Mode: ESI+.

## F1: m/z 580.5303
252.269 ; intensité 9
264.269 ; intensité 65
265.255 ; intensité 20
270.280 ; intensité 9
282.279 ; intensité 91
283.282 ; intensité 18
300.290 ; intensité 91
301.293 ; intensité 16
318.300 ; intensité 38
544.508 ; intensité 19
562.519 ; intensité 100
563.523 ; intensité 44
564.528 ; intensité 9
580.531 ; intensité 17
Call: Ion C36H70NO4+, likely [M+H]+ of C36H69NO4; structure open. (p = 0.99). RT 10.6 min.
Fragment ions: 252.269 = C17H34N+ | 264.269 = C18H34N+ | 270.280 = C17H36NO+ | 282.279 = C18H36NO+ | 300.290 = C18H38NO2+ | 318.300 = C18H40NO3+ | 544.508 = C36H66NO2+ (loss of 2 H2O) | 562.519 = C36H68NO3+ (loss of H2O) | 580.531 = C36H70NO4+ (precursor)

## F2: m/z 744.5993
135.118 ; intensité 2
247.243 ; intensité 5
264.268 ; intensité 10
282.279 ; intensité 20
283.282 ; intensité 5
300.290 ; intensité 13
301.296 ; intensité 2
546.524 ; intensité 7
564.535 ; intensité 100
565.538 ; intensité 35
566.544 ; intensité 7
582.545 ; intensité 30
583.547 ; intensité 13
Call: Lipid HexCer 36:1;O3 (C42H81NO9, [M+H]+); chains and positions are not fixed. (p = 0.98). RT 10.7 min.
Fragment ions: 247.243 = C18H31+ | 264.268 = C18H34N+ | 282.279 = C18H36NO+ | 300.290 = C18H38NO2+ | 546.524 = C36H68NO2+ | 564.535 = C36H70NO3+ | 582.545 = C36H72NO4+

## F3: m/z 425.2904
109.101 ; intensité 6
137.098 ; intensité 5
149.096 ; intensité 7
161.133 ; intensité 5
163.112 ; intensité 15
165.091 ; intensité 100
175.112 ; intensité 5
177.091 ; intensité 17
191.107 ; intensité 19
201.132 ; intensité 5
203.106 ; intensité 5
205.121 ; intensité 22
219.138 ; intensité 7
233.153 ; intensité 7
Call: Precursor ion composition C24H41O6+; no structure assigned. RT 10.7 min.
Fragment ions: 109.101 = C8H13+ | 149.096 = C10H13O+ | 161.133 = C12H17+ | 163.112 = C11H15O+ | 165.091 = C10H13O2+ | 175.112 = C12H15O+ | 177.091 = C11H13O2+ | 191.107 = C12H15O2+ | 203.106 = C13H15O2+ | 205.121 = C13H17O2+ | 219.138 = C14H19O2+ | 233.153 = C15H21O2+

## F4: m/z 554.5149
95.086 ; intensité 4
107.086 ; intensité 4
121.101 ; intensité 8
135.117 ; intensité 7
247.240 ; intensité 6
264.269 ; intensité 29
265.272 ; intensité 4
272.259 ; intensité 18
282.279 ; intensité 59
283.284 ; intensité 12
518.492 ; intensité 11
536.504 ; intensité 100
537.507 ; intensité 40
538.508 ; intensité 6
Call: Ion C34H68NO4+, likely [M+H]+ of C34H67NO4; structure open. (p = 0.99). RT 10.8 min.
Fragment ions: 95.086 = C7H11+ | 121.101 = C9H13+ | 135.117 = C10H15+ | 264.269 = C18H34N+ | 272.259 = C16H34NO2+ | 282.279 = C18H36NO+ | 518.492 = C34H64NO2+ (loss of 2 H2O) | 536.504 = C34H66NO3+ (loss of H2O)

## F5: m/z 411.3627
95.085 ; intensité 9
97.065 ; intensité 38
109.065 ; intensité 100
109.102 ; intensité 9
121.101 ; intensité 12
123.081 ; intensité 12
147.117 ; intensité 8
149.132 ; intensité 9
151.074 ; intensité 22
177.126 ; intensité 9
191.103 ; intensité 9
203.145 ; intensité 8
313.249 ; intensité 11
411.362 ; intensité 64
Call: Ion C29H47O+, likely [M+H]+ of C29H46O; structure open. (p = 0.94). RT 10.8 min.
Candidates for C29H46O [M+H]+, with the chance of each: Stigmasta-4,22-dien-3-one, CCC(C=CC(C)C1CCC2C3CCC4=CC(=O)CCC4(C)C3CCC12C)C(C)C, p=0.21 | C=C(CCC(C)C1CCC2C3CCC4=CC(=O)CCC4(C)C3CCC12C)C(C)CC, p=0.03 | other, p=0.76
Fragment ions: 95.085 = C7H11+ | 97.065 = C6H9O+ | 109.065 = C7H9O+ | 109.102 = C8H13+ | 121.101 = C9H13+ | 123.081 = C8H11O+ | 147.117 = C11H15+ | 149.132 = C11H17+ | 411.362 = C29H47O+ (precursor)

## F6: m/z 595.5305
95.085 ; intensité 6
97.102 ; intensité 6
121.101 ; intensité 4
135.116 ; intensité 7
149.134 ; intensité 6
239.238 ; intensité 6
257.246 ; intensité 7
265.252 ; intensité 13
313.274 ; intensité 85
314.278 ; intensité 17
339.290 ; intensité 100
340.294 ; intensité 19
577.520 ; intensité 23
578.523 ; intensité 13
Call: Tentative composition C37H71O5+. RT 11.0 min.
Fragment ions: 95.085 = C7H11+ | 121.101 = C9H13+ | 135.116 = C10H15+ | 265.252 = C18H33O+ | 313.274 = C19H37O3+ | 339.290 = C21H39O3+ | 577.520 = C37H69O4+ (loss of H2O)

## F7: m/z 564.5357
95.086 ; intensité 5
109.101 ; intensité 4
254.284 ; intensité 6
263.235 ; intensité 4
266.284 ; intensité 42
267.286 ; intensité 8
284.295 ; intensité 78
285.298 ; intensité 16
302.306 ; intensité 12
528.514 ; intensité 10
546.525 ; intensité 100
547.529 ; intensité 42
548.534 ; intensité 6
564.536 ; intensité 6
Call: Ion C36H70NO3+, likely [M+H]+ of C36H69NO3; structure open. Likely class: Sphingolipids. (p = 0.99). RT 11.1 min.
Fragment ions: 95.086 = C7H11+ | 109.101 = C8H13+ | 254.284 = C17H36N+ | 266.284 = C18H36N+ | 284.295 = C18H38NO+ | 302.306 = C18H40NO2+ | 528.514 = C36H66NO+ (loss of 2 H2O) | 546.525 = C36H68NO2+ (loss of H2O) | 564.536 = C36H70NO3+ (precursor)

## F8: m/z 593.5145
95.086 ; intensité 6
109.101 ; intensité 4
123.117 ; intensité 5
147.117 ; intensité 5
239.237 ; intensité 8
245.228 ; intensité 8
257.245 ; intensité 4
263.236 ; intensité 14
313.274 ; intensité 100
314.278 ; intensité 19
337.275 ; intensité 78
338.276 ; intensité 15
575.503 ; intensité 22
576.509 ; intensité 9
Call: Ion C37H69O5+, likely [M+H]+ of C37H68O5; structure open. Likely class: Glycerolipids. (p = 1.00). RT 11.2 min.
Fragment ions: 95.086 = C7H11+ | 109.101 = C8H13+ | 123.117 = C9H15+ | 147.117 = C11H15+ | 239.237 = C16H31O+ | 263.236 = C18H31O+ | 313.274 = C19H37O3+ | 337.275 = C21H37O3+ | 575.503 = C37H67O4+ (loss of H2O)

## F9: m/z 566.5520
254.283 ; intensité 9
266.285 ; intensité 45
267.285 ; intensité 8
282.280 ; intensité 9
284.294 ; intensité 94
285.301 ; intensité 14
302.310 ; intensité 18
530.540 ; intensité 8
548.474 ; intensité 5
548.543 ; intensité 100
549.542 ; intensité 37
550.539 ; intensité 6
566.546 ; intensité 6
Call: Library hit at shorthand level: Cer 36:1;O2 | C36H71NO3 | [M+H]+. RT 11.7 min.
Fragment ions: 282.280 = C18H36NO+ | 284.294 = C18H38NO+ | 566.546 = C36H72NO3+ (precursor)

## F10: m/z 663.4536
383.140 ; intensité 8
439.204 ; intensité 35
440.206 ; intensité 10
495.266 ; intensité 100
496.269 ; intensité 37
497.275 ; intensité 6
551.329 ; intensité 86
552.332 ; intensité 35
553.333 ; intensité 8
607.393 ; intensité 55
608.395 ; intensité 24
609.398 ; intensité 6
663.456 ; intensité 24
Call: [M+H]+, C42H63O4P, CC(C)(C)c1cc(C(C)(C)C)ccc1OP(=O)(Oc1ccc(C(C)(C)C)cc1C(C)(C)C)Oc1ccc(C(C)(C)C)cc1C(C)(C)C, Tris(2,4-di-tert-butylphenyl)phosphate [level 2]. RT 11.8 min.
Fragment ions: 383.140 = C22H24O4P+ | 439.204 = C26H32O4P+ | 495.266 = C30H40O4P+ | 551.329 = C34H48O4P+ | 607.393 = C38H56O4P+ (loss of C4H8) | 663.456 = C42H64O4P+ (precursor)

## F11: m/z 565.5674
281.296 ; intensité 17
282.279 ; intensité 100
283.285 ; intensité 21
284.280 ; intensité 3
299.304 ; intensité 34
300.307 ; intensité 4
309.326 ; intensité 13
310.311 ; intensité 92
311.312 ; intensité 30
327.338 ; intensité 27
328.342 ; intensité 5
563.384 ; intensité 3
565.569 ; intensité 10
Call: Ion C36H73N2O2+, likely [M+H]+ of C36H72N2O2; structure open. (p = 0.99). RT 13.1 min.
Candidates for C36H72N2O2 [M+H]+, with the chance of each: N-[2-(hexadecanoylamino)ethyl]octadecanamide, CCCCCCCCCCCCCCCCCC(=O)NCCNC(=O)CCCCCCCCCCCCCCC, p=0.56 | other, p=0.44
Fragment ions: 282.279 = C18H36NO+ | 309.326 = C20H41N2+ | 310.311 = C20H40NO+ | 565.569 = C36H73N2O2+ (precursor)

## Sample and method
Source given for the study: food metagenome
Acquired on: maXis
Preparation in this study: Ethanol extraction of food samples; C18 reversed-phase UHPLC on a Bruker maXis Impact, positive-mode LC-MS/MS.
Method: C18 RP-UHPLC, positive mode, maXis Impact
Extract: ethanol
Material: semolina flour
Food group: Wheat_rolled_cooked_NS_as_to_fat_added_in_cooking
Title: GFOP - Food - Plate15 grain
